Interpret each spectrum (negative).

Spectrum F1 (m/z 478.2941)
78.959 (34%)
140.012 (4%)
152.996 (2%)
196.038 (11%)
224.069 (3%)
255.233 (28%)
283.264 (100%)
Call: Tentative composition C23H45NO7P-. Likely class: Glycerophospholipids. (p = 0.84). Retention time: 4.0 min. CE 77.
Peak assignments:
78.959 = O3P-
140.012 = C2H7NO4P-
196.038 = C5H11NO5P-
255.233 = C16H31O2-
283.264 = C18H35O2-

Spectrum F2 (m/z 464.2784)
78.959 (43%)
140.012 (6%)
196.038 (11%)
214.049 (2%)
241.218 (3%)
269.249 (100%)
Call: Likely formula C22H44NO7P ([M-H]-, ion C22H43NO7P-). Likely class: Glycerophospholipids. (p = 0.71). Retention time: 4.0 min. CE 77.
Peak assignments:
78.959 = O3P-
140.012 = C2H7NO4P-
196.038 = C5H11NO5P-
269.249 = C17H33O2-

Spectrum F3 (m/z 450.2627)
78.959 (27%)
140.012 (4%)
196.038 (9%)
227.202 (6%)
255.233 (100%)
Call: Likely formula C21H42NO7P ([M-H]-, ion C21H41NO7P-). Likely class: Glycerophospholipids. (p = 0.98). Retention time: 4.0 min. CE 77.
Peak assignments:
78.959 = O3P-
140.012 = C2H7NO4P-
196.038 = C5H11NO5P-
227.202 = C14H27O2-
255.233 = C16H31O2-

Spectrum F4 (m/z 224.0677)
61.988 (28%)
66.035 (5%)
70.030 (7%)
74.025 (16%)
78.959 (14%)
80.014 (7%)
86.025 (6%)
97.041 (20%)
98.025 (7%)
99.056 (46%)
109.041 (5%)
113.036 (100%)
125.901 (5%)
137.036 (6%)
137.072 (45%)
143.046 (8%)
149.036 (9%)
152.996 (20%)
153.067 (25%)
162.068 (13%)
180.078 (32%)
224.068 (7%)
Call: Composition C9H10N3O4-; not identified further. Likely class: Carboxylic acids and derivatives. (p = 1.00). Retention time: 4.0 min. CE 77.
Peak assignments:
66.035 = C4H4N-
70.030 = C3H4NO-
74.025 = C2H4NO2-
80.014 = C4H2NO-
86.025 = C3H4NO2-
97.041 = C4H5N2O-
98.025 = C4H4NO2-
99.056 = C4H7N2O-
109.041 = C5H5N2O-
113.036 = C4H5N2O2-
137.036 = C6H5N2O2-
137.072 = C7H9N2O-
143.046 = C5H7N2O3-
149.036 = C7H5N2O2-
153.067 = C7H9N2O2-
162.068 = C8H8N3O-
180.078 = C8H10N3O2-
224.068 = C9H10N3O4- precursor

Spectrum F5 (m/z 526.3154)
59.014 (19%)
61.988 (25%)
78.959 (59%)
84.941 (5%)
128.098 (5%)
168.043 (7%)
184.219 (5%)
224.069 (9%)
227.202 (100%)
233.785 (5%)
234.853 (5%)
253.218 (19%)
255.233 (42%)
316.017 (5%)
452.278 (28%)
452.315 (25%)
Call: Composition C24H49NO9P-; not identified further. Likely class: Glycerophospholipids. (p = 0.96). Retention time: 4.0 min. CE 77.
Peak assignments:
59.014 = C2H3O2-
78.959 = O3P-
168.043 = C4H11NO4P-
224.069 = C7H15NO5P-
227.202 = C14H27O2-
253.218 = C16H29O2-
255.233 = C16H31O2-
452.278 = C21H43NO7P-
452.315 = C22H47NO6P-

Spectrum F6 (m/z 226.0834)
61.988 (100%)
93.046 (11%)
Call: Composition C9H12N3O4-; not identified further. (p = 1.00). Retention time: 4.2 min. CE 77.
Peak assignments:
93.046 = C5H5N2-

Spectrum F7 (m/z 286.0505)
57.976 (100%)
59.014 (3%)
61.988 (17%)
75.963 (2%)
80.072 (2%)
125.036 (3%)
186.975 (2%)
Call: Composition C10H12N3O5S-; not identified further. (p = 0.94). Retention time: 4.3 min. CE 77.
Peak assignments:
57.976 = CNS-

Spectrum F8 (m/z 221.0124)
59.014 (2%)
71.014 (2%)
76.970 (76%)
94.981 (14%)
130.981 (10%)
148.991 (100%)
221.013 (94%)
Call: C7H9O6S- fits the precursor and fragments; [M-H]- of C7H10O6S. Structure not assigned. Retention time: 4.4 min. CE 77.
Peak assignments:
76.970 = CHO2S-
94.981 = CH3O3S-
130.981 = C4H3O3S-
148.991 = C4H5O4S-
221.013 = C7H9O6S- precursor

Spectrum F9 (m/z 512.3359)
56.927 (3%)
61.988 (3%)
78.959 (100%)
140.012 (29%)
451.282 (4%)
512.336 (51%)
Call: Level 4: C24H51NO8P-. Retention time: 4.5 min. CE 77.
Peak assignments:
78.959 = O3P-
140.012 = C2H7NO4P-
512.336 = C24H51NO8P- precursor

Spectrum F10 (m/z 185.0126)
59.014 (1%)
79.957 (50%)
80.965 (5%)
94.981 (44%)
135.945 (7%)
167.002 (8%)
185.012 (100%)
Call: Likely formula C4H10O6S ([M-H]-, ion C4H9O6S-). (p = 0.99). Retention time: 4.8 min. CE 77.
Structure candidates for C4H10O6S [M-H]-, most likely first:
O=S(=O)(O)CC(O)C(O)CO (in silico) 0.16
2,3-dihydroxypropoxymethanesulfonic acid, O=S(=O)(O)COCC(O)CO 0.06
O=S(=O)(O)C(CO)C(O)CO (in silico) 0.04
other 0.74
Peak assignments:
80.965 = HO3S-
94.981 = CH3O3S-
167.002 = C4H7O5S-
185.012 = C4H9O6S- precursor

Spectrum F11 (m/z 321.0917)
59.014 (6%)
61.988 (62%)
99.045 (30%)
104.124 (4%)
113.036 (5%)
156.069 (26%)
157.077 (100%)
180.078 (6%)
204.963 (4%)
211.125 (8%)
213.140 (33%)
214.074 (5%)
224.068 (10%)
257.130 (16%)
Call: Tentative composition C15H17N2O4S-. (p = 0.51). Retention time: 4.8 min. CE 77.
Peak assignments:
59.014 = C2H3O2-
99.045 = C5H7O2-
113.036 = C4H5N2O2-
156.069 = C10H8N2-•
157.077 = C10H9N2-
211.125 = C14H15N2-
213.140 = C14H17N2-
257.130 = C15H17N2O2-

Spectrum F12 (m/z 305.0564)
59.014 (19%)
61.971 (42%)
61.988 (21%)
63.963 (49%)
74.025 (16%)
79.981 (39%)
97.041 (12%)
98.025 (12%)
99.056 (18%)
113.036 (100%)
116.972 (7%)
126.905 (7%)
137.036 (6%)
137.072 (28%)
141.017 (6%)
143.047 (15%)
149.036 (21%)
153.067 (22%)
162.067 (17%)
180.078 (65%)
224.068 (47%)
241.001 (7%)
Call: Tentative composition C9H13N4O6S-. (p = 0.81). Retention time: 4.9 min. CE 77.
Peak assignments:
59.014 = C2H3O2-
74.025 = C2H4NO2-
97.041 = C4H5N2O-
98.025 = C4H4NO2-
99.056 = C4H7N2O-
113.036 = C4H5N2O2-
137.036 = C6H5N2O2-
137.072 = C7H9N2O-
143.047 = C5H7N2O3-
149.036 = C7H5N2O2-
153.067 = C7H9N2O2-
162.067 = C8H8N3O-
180.078 = C8H10N3O2-
224.068 = C9H10N3O4-

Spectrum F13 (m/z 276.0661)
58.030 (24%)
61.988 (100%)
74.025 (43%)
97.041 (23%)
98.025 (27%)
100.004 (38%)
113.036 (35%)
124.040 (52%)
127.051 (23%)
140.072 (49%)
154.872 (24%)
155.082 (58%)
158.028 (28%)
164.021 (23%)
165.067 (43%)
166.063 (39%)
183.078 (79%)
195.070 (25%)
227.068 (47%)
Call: The ion is best explained as C9H14N3O5S-. Retention time: 4.9 min. CE 77.
Peak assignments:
58.030 = C2H4NO-
74.025 = C2H4NO2-
97.041 = C4H5N2O-
98.025 = C4H4NO2-
100.004 = C3H2NO3-
113.036 = C4H5N2O2-
124.040 = C6H6NO2-
127.051 = C5H7N2O2-
140.072 = C7H10NO2-
155.082 = C7H11N2O2-
158.028 = C6H8NO2S-
165.067 = C8H9N2O2-
166.063 = C7H8N3O2-
183.078 = C8H11N2O3-
227.068 = C9H11N2O5-

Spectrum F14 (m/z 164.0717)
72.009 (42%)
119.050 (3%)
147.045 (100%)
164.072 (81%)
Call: Composition C9H10NO2-; not identified further. Likely class: Carboxylic acids and derivatives. (p = 1.00). Retention time: 4.9 min. CE 77.
Peak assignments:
72.009 = C2H2NO2-
147.045 = C9H7O2-
164.072 = C9H10NO2- precursor

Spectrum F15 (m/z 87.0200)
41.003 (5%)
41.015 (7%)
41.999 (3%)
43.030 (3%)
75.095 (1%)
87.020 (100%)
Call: Composition C2H3N2O2-; not identified further. (p = 1.00). Retention time: 4.9 min. CE 77.
Peak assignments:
41.999 = CNO-
87.020 = C2H3N2O2- precursor

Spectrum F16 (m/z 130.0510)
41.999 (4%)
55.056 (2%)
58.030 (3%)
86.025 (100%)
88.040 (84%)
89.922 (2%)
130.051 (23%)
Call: Composition C5H8NO3-; not identified further. Likely class: Carboxylic acids and derivatives. May be an in-source fragment. (p = 1.00). Retention time: 5.0 min. CE 77.
Peak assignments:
86.025 = C3H4NO2-
88.040 = C3H6NO2-
130.051 = C5H8NO3- precursor

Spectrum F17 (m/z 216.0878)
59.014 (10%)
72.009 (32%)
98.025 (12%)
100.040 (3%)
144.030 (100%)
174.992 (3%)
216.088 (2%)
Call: Likely formula C9H15NO5 ([M-H]-, ion C9H14NO5-). (p = 0.93). Retention time: 5.1 min. CE 77.
Peak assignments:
59.014 = C2H3O2-
72.009 = C2H2NO2-
98.025 = C4H4NO2-
144.030 = C5H6NO4-
216.088 = C9H14NO5- precursor

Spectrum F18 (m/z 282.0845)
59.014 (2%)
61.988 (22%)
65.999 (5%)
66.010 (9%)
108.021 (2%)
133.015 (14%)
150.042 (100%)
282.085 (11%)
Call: Composition C10H12N5O5-; not identified further. Likely class: Purine nucleosides. (p = 1.00). Retention time: 5.1 min. CE 77.
Peak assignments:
65.999 = C3NO-
150.042 = C5H4N5O-
282.085 = C10H12N5O5- precursor

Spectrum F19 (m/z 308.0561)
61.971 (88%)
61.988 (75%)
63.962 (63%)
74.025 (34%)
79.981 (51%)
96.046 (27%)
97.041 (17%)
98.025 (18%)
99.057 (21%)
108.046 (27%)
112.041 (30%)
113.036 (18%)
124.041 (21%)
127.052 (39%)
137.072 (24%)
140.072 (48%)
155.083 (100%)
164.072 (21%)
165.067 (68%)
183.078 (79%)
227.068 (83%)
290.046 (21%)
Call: Formula only (level 4): ion C9H14N3O7S-; adduct uncertain. Retention time: 5.1 min. CE 77.
Peak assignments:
74.025 = C2H4NO2-
96.046 = C5H6NO-
97.041 = C4H5N2O-
98.025 = C4H4NO2-
99.057 = C4H7N2O-
108.046 = C6H6NO-
112.041 = C5H6NO2-
113.036 = C4H5N2O2-
124.041 = C6H6NO2-
127.052 = C5H7N2O2-
137.072 = C7H9N2O-
140.072 = C7H10NO2-
155.083 = C7H11N2O2-
164.072 = C9H10NO2-
165.067 = C8H9N2O2-
183.078 = C8H11N2O3-
227.068 = C9H11N2O5-
290.046 = C9H12N3O6S-

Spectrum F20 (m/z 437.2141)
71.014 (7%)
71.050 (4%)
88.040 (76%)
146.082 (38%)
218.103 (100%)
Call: Composition C18H33N2O10-; not identified further. Likely class: Organooxygen compounds. (p = 1.00). Retention time: 5.1 min. CE 77.
Peak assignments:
71.014 = C3H3O2-
88.040 = C3H6NO2-
146.082 = C6H12NO3-
218.103 = C9H16NO5-

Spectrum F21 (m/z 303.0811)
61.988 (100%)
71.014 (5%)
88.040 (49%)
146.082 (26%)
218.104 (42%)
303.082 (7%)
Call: Composition C9H16N2NaO8-; not identified further. This ion alone may not settle the call. (p = 0.94). Retention time: 5.1 min. CE 77.
Peak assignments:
71.014 = C3H3O2-
88.040 = C3H6NO2-
146.082 = C6H12NO3-
303.082 = C9H16N2NaO8- precursor

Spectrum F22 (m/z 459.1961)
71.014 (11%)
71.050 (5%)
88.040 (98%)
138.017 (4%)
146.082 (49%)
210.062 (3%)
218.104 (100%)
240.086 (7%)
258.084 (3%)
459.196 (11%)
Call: Composition C18H32N2NaO10-; not identified further. This ion alone may not settle the call. (p = 0.98). Retention time: 5.1 min. CE 77.
Peak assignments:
71.014 = C3H3O2-
71.050 = C4H7O-
88.040 = C3H6NO2-
146.082 = C6H12NO3-
218.104 = C9H16NO5-
240.086 = C9H15NNaO5-
459.196 = C18H32N2NaO10- precursor

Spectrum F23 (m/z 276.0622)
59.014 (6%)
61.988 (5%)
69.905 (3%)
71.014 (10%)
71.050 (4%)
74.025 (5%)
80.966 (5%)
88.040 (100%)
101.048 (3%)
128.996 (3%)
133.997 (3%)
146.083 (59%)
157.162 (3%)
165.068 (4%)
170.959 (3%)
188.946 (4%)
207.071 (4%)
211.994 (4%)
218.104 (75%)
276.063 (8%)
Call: Composition C9H16ClNNaO5-; not identified further. This ion alone may not settle the call. (p = 0.98). Retention time: 5.2 min. CE 77.
Peak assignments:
59.014 = C2H3O2-
71.014 = C3H3O2-
71.050 = C4H7O-
74.025 = C2H4NO2-
88.040 = C3H6NO2-
146.083 = C6H12NO3-
218.104 = C9H16NO5-
276.063 = C9H16ClNNaO5- precursor

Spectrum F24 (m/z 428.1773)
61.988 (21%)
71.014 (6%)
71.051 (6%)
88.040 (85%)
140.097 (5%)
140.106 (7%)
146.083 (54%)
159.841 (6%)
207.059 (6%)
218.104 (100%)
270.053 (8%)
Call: Tentative composition C16H30NO12-. (p = 0.84). Retention time: 5.2 min. CE 77.
Peak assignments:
71.014 = C3H3O2-
71.051 = C4H7O-
88.040 = C3H6NO2-
146.083 = C6H12NO3-
218.104 = C9H16NO5-

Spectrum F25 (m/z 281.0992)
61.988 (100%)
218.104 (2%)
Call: Composition C9H17N2O8-; not identified further. (p = 0.96). Retention time: 5.2 min. CE 77.

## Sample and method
Sample origin: Mus musculus
Acquired on: Thermo orbitrap exploris 240
Preparation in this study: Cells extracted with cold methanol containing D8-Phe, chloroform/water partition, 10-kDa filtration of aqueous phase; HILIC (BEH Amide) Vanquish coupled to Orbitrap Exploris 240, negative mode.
Genotype: MBC knockout
Treatment: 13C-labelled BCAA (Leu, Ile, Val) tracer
Material: differentiated brown adipocytes
Time: 2 h
Sample: Cell
Study: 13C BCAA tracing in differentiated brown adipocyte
